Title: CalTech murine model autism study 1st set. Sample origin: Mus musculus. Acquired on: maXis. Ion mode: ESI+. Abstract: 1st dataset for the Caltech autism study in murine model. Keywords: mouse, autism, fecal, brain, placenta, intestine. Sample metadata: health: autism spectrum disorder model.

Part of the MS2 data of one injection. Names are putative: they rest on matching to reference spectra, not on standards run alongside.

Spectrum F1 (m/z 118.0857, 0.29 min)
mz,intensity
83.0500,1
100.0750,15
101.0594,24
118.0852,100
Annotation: The ion is C5H12NO2+.
Peak assignments: 100.0750 C5H10NO+ | 101.0594 C5H9O2+ | 118.0852 C5H12NO2+ precursor

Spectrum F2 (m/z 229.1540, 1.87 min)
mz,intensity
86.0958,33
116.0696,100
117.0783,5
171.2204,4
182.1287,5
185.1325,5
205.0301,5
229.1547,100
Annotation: C11H21N2O3+; most likely C11H20N2O3 as [M+H]+. No structure assigned. Likely class: Carboxylic acids and derivatives.
Peak assignments: 86.0958 C5H12N+ | 116.0696 C5H10NO2+ | 229.1547 C11H21N2O3+ precursor
Candidates for C11H20N2O3 [M+H]+, with the chance of each: H-Ile-Pro-OH, CCC(C)C(N)C(=O)N1CCCC1C(=O)O: 0.20 | Leucylproline, CC(C)CC(N)C(=O)N1CCCC1C(=O)O: 0.04 | something else: 0.76

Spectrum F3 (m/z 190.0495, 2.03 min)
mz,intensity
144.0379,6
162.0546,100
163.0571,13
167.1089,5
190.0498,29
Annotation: The ion is C10H8NO3+. Another ion of the same compound would help confirm this.
Peak assignments: 162.0546 C9H8NO2+ | 190.0498 C10H8NO3+ precursor

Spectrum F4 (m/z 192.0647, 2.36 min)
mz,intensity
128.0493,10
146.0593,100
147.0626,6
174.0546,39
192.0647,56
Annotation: The ion is C10H10NO3+. Likely class: Indoles and derivatives.
Peak assignments: 128.0493 C9H6N+ | 146.0593 C9H8NO+ | 174.0546 C10H8NO2+ | 192.0647 C10H10NO3+ precursor

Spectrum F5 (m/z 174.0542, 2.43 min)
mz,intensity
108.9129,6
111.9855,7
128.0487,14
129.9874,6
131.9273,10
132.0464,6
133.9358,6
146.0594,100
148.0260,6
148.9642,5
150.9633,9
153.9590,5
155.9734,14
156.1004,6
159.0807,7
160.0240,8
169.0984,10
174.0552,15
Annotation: C10H8NO2+; most likely C10H7NO2 as [M+H]+. No structure assigned.
Peak assignments: 128.0487 C9H6N+ | 146.0594 C9H8NO+ | 174.0552 C10H8NO2+ precursor

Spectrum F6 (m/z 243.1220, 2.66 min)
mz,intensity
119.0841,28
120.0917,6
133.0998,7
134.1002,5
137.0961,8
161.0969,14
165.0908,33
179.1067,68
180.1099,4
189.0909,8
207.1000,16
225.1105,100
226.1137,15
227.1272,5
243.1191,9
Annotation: C12H19O5+; most likely C12H18O5 as [M+H]+. No structure assigned.
Peak assignments: 119.0841 C9H11+ | 133.0998 C10H13+ | 137.0961 C9H13O+ | 165.0908 C10H13O2+ | 179.1067 C11H15O2+ | 189.0909 C12H13O2+ | 207.1000 C12H15O3+ | 225.1105 C12H17O4+ | 243.1191 C12H19O5+ precursor
Candidates for C12H18O5 [M+H]+, with the chance of each: O=C(O)CCC12CCCCC1(O)OC(=O)CC2: 0.10 | O=C(O)CCC1(CCC(=O)O)CCCCC1=O: 0.09 | O=C(O)CCCCC1C(=O)CCC1CC(=O)O (in silico): 0.07 | CC1CCC(CC(=O)O)C(CCC(=O)O)C1=O: 0.05 | 3-[3-(2-carboxyethyl)-2-oxocyclohexyl]propanoic acid, O=C(O)CCC1CCCC(CCC(=O)O)C1=O: 0.04 | something else: 0.65

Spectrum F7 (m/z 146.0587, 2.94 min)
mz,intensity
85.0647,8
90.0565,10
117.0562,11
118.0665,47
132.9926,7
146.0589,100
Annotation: Unknown.

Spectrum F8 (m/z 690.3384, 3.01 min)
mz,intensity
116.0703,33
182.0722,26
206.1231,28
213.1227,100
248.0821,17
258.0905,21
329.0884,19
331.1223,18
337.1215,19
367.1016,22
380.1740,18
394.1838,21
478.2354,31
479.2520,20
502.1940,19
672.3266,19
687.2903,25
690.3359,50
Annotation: Formula only (level 4): C36H44FN7O6, [M+H]+.
Peak assignments: 116.0703 C5H10NO2+ | 182.0722 C8H9FN3O+ | 206.1231 C6H16N5O3+ | 248.0821 C12H11FN3O2+ | 329.0884 C12H14FN4O6+ | 367.1016 C18H15N4O5+ | 394.1838 C13H25FN7O6+ | 502.1940 C28H28N3O6+ | 672.3266 C36H43FN7O5+ | 690.3359 C36H45FN7O6+ precursor

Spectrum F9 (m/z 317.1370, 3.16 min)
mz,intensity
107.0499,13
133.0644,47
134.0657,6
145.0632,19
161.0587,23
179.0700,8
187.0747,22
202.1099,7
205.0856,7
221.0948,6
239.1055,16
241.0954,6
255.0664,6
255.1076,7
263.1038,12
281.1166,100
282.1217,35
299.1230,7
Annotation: C18H21O5+; most likely C18H20O5 as [M+H]+. No structure assigned.
Peak assignments: 133.0644 C9H9O+ | 145.0632 C10H9O+ | 161.0587 C10H9O2+ | 179.0700 C10H11O3+ | 187.0747 C12H11O2+ | 205.0856 C12H13O3+ | 221.0948 C16H13O+ | 239.1055 C16H15O2+ | 281.1166 C18H17O3+

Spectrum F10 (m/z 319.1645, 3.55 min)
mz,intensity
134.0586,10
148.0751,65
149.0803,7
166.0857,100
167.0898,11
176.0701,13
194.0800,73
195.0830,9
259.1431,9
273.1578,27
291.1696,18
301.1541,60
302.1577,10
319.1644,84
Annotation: C17H23N2O4+; most likely C17H22N2O4 as [M+H]+. No structure assigned.
Peak assignments: 134.0586 C8H8NO+ | 148.0751 C9H10NO+ | 166.0857 C9H12NO2+ | 176.0701 C10H10NO2+ | 194.0800 C10H12NO3+ | 259.1431 C15H19N2O2+ | 273.1578 C16H21N2O2+ | 291.1696 C16H23N2O3+ | 301.1541 C17H21N2O3+ | 319.1644 C17H23N2O4+ precursor

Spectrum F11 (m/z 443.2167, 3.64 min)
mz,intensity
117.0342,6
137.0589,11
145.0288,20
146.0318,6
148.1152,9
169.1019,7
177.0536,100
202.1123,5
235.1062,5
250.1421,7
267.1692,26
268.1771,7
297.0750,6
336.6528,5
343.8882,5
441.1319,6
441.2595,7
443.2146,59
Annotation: The ion is C24H31N2O6+.
Peak assignments: 137.0589 C8H9O2+ | 177.0536 C10H9O3+ | 235.1062 C12H15N2O3+ | 250.1421 C14H20NO3+ | 267.1692 C14H23N2O3+ | 297.0750 C17H13O5+ | 443.2146 C24H31N2O6+ precursor

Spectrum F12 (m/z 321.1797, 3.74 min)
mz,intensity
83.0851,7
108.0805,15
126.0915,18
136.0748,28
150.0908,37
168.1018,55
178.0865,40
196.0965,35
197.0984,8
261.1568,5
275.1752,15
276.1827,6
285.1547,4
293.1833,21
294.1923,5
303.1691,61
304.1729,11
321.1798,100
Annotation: C17H25N2O4+; most likely C17H24N2O4 as [M+H]+. No structure assigned.
Peak assignments: 83.0851 C6H11+ | 108.0805 C7H10N+ | 126.0915 C7H12NO+ | 136.0748 C8H10NO+ | 150.0908 C9H12NO+ | 168.1018 C9H14NO2+ | 196.0965 C10H14NO3+ | 275.1752 C16H23N2O2+ | 276.1827 C16H24N2O2+• | 303.1691 C17H23N2O3+ | 321.1798 C17H25N2O4+ precursor

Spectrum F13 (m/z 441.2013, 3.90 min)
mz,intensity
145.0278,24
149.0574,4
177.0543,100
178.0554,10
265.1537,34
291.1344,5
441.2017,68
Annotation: Diferuloyl putrescine, C24H28N2O6, [M+H]+, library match (level 2). SMILES C(=Cc1ccc(O)c(OC)c1)C(=O)NCCCCNC(=O)C=Cc1ccc(O)c(OC)c1 No standard was run, so an isomer is possible. Class: Benzenoids > Phenols.
Peak assignments: 145.0278 C9H5O2+ | 177.0543 C10H9O3+ feruloyl acylium | 265.1537 C14H21N2O3+ (piece *NCCCCNC(=O)C=Cc1ccc(O)c(OC)c1) | 441.2017 C24H29N2O6+ precursor

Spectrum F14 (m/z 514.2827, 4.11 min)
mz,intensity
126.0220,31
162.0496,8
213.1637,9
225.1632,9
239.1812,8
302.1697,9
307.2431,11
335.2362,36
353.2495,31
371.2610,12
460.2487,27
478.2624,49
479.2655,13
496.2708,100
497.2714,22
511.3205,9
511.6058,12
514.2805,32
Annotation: C26H44NO7S+; most likely C26H43NO7S as [M+H]+. No structure assigned. Likely class: Steroids and steroid derivatives.
Peak assignments: 126.0220 C2H8NO3S+ | 213.1637 C16H21+ | 225.1632 C17H21+ | 239.1812 C15H27S+ | 307.2431 C20H35S+ | 335.2362 C24H31O+ | 353.2495 C21H37O2S+ | 371.2610 C21H39O3S+ | 460.2487 C26H38NO4S+ | 496.2708 C26H42NO6S+ | 514.2805 C26H44NO7S+ precursor
Candidates for C26H43NO7S [M+H]+, with the chance of each: 7-oxo-taurodeoxycholate, CC(CCC(=O)NCCS(=O)(=O)O)C1CCC2C3C(=O)CC4CC(O)CCC4(C)C3CC(O)C12C: 0.20 | something else: 0.80

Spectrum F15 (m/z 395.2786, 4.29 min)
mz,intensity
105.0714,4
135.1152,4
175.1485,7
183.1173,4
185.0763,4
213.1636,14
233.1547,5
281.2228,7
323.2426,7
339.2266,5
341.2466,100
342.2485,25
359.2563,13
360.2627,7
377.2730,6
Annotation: C23H39O5+; most likely C23H38O5 as [M+H]+. No structure assigned. Likely class: Steroids and steroid derivatives.
Peak assignments: 213.1636 C16H21+ | 341.2466 C23H33O2+ | 359.2563 C23H35O3+
Candidates for C23H38O5 [M+H]+, with the chance of each: Butaprost (free acid), CCCC1(C(O)CC=CC2C(O)CC(=O)C2CCCCCCC(=O)O)CCC1: 0.07 | Norhyocholic acid, CC(CC(=O)O)C1CCC2C3C(O)C(O)C4CC(O)CCC4(C)C3CCC12C: 0.05 | CC12CCC(O)CC1CC(O)C1C2CC(O)C2(C)C(CCCC(=O)O)CCC12: 0.04 | something else: 0.84

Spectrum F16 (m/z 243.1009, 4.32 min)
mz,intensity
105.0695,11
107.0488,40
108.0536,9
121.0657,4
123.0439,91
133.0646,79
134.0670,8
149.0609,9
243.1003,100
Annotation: Equol, C15H14O3, [M+H]+, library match (level 2). SMILES Oc1ccc(C2COc3cc(O)ccc3C2)cc1. Class: Phenylpropanoids and polyketides / Isoflavonoids.
Peak assignments: 105.0695 C8H9+ | 107.0488 C7H7O+ hydroxybenzyl | 123.0439 C7H7O2+ | 133.0646 C9H9O+ | 243.1003 C15H15O3+ precursor

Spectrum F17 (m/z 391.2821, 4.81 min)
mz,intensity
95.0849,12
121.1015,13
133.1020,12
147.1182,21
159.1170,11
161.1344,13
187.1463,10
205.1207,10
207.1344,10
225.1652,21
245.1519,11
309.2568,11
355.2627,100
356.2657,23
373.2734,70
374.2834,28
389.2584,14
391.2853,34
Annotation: The ion is C24H39O4+. Likely class: Steroids and steroid derivatives.
Peak assignments: 95.0849 C7H11+ | 121.1015 C9H13+ | 159.1170 C12H15+ | 187.1463 C14H19+ | 205.1207 C13H17O2+ | 245.1519 C16H21O2+ | 309.2568 C23H33+ | 355.2627 C24H35O2+ | 373.2734 C24H37O3+ | 391.2853 C24H39O4+ precursor

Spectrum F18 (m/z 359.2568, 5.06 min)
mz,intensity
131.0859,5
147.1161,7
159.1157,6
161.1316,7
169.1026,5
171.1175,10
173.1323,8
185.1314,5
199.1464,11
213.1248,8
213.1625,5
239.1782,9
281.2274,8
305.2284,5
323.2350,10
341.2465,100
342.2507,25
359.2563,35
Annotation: The ion is C23H35O3+. Likely class: Steroids and steroid derivatives.
Peak assignments: 131.0859 C10H11+ | 147.1161 C11H15+ | 159.1157 C12H15+ | 161.1316 C12H17+ | 173.1323 C13H17+ | 185.1314 C14H17+ | 199.1464 C15H19+ | 213.1625 C16H21+ | 239.1782 C18H23+ | 323.2350 C23H31O+ | 341.2465 C23H33O2+ | 359.2563 C23H35O3+ precursor

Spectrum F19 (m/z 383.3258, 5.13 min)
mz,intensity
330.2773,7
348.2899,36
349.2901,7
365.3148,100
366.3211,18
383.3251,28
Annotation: C22H43N2O3+; most likely C22H42N2O3 as [M+H]+. No structure assigned.
Peak assignments: 330.2773 C22H36NO+ | 365.3148 C22H41N2O2+ | 383.3251 C22H43N2O3+ precursor

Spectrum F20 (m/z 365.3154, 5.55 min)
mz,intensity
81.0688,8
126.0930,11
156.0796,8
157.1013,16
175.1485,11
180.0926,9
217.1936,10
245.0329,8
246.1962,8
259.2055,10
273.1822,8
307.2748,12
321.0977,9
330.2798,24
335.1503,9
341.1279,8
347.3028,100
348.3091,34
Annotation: The ion is C22H41N2O2+.
Peak assignments: 81.0688 C6H9+ | 156.0796 C11H10N+ | 157.1013 C12H13+ | 217.1936 C16H25+ | 347.3028 C22H39N2O+

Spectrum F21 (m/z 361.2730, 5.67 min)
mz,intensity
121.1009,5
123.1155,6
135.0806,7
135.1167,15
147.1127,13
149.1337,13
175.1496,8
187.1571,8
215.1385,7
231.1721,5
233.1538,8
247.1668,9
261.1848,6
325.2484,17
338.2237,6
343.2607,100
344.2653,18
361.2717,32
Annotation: The ion is C23H37O3+.
Peak assignments: 121.1009 C9H13+ | 123.1155 C9H15+ | 135.0806 C9H11O+ | 135.1167 C10H15+ | 261.1848 C17H25O2+ | 343.2607 C23H35O2+ | 361.2717 C23H37O3+ precursor
Candidates for C23H36O3 [M+H]+, with the chance of each: CC(CO)C1CCC2C3CCC4C=C(C(=O)O)CCC4(C)C3CCC12C: 0.14 | CC(CC(=O)O)C1CCC2C3CCC4CC(=O)CCC4(C)C3CCC12C: 0.07 | CC(CC(=O)O)C1CCC2C3CC=C4CC(O)CCC4(C)C3CCC12C: 0.04 | something else: 0.75

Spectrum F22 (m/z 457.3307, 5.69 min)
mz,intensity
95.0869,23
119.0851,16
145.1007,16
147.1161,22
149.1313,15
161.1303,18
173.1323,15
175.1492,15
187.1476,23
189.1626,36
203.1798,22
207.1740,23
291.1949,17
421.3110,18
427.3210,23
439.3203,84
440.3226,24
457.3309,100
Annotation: The ion is C29H45O4+.
Peak assignments: 119.0851 C9H11+ | 145.1007 C11H13+ | 147.1161 C11H15+ | 149.1313 C11H17+ | 173.1323 C13H17+ | 187.1476 C14H19+ | 189.1626 C14H21+ | 207.1740 C14H23O+ | 291.1949 C18H27O3+ | 439.3203 C29H43O3+ | 457.3309 C29H45O4+ precursor

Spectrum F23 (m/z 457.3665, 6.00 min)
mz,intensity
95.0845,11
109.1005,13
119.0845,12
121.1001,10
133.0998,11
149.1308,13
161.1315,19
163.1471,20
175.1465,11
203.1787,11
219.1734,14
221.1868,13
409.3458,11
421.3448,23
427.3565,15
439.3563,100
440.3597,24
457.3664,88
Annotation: The ion is C30H49O3+.
Peak assignments: 95.0845 C7H11+ | 109.1005 C8H13+ | 119.0845 C9H11+ | 121.1001 C9H13+ | 133.0998 C10H13+ | 161.1315 C12H17+ | 163.1471 C12H19+ | 175.1465 C13H19+ | 203.1787 C15H23+ | 219.1734 C15H23O+ | 409.3458 C29H45O+ | 421.3448 C30H45O+ | 427.3565 C29H47O2+ | 439.3563 C30H47O2+ | 457.3664 C30H49O3+ precursor

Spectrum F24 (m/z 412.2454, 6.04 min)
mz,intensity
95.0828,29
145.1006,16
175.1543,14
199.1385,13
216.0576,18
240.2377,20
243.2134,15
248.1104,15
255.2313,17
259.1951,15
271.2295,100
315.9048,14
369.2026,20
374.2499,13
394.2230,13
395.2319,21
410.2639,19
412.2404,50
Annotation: Unassigned.

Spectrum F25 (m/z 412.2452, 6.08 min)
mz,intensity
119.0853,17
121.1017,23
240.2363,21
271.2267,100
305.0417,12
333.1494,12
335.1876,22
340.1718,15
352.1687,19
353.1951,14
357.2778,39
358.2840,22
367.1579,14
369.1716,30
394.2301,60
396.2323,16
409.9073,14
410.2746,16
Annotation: Level 3: LPE 13:0 | C18H38NO7P | [M+H]+. Branching and the place of the chain on the backbone are not determined.
Peak assignments: 119.0853 C9H11+

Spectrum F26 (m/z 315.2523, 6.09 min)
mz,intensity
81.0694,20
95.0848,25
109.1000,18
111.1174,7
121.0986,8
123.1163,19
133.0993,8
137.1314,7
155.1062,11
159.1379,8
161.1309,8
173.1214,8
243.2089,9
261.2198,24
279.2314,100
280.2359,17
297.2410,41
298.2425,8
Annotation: The ion is C18H35O4+.
Peak assignments: 81.0694 C6H9+ | 95.0848 C7H11+ | 109.1000 C8H13+ | 123.1163 C9H15+ | 137.1314 C10H17+ | 155.1062 C9H15O2+ | 159.1379 C9H19O2+ | 161.1309 C12H17+ | 243.2089 C18H27+ | 261.2198 C18H29O+ | 279.2314 C18H31O2+ | 297.2410 C18H33O3+

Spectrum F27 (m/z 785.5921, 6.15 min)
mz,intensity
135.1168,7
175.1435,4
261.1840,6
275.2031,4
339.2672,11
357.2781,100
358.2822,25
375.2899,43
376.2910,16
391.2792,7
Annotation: Neutral formula C24H40O4 ([2M+H]+); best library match Deoxycholic acid, SMILES CC(CCC(=O)O)C1CCC2C3CCC4CC(O)CCC4(C)C3CC(O)C12C. Alternative with the same formula: Isodeoxycholic acid (CC(CCC(=O)O)C1CCC2C3C(O)CC4CCCCC4(C)C3CC(O)C12C). (Lipids and lipid-like molecules / Steroids and steroid derivatives).
Peak assignments: 135.1168 C10H15+ | 261.1840 C17H25O2+ | 339.2672 C24H35O+ | 357.2781 C24H37O2+

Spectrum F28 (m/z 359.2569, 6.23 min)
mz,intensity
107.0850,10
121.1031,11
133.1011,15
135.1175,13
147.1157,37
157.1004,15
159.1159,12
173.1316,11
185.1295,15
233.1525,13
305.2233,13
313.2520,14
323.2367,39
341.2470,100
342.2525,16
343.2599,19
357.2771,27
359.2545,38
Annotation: The ion is C23H35O3+.
Peak assignments: 107.0850 C8H11+ | 133.1011 C10H13+ | 147.1157 C11H15+ | 157.1004 C12H13+ | 159.1159 C12H15+ | 173.1316 C13H17+ | 233.1525 C15H21O2+ | 313.2520 C22H33O+ | 323.2367 C23H31O+ | 341.2470 C23H33O2+ | 359.2545 C23H35O3+ precursor

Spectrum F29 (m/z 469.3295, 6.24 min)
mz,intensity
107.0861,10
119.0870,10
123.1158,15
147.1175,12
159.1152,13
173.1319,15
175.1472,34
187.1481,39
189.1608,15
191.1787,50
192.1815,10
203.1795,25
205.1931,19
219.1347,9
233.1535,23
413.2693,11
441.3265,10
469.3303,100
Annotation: The ion is C30H45O4+. Likely class: Prenol lipids.
Peak assignments: 123.1158 C9H15+ | 159.1152 C12H15+ | 173.1319 C13H17+ | 175.1472 C13H19+ | 187.1481 C14H19+ | 191.1787 C14H23+ | 203.1795 C15H23+ | 233.1535 C15H21O2+ | 469.3303 C30H45O4+ precursor
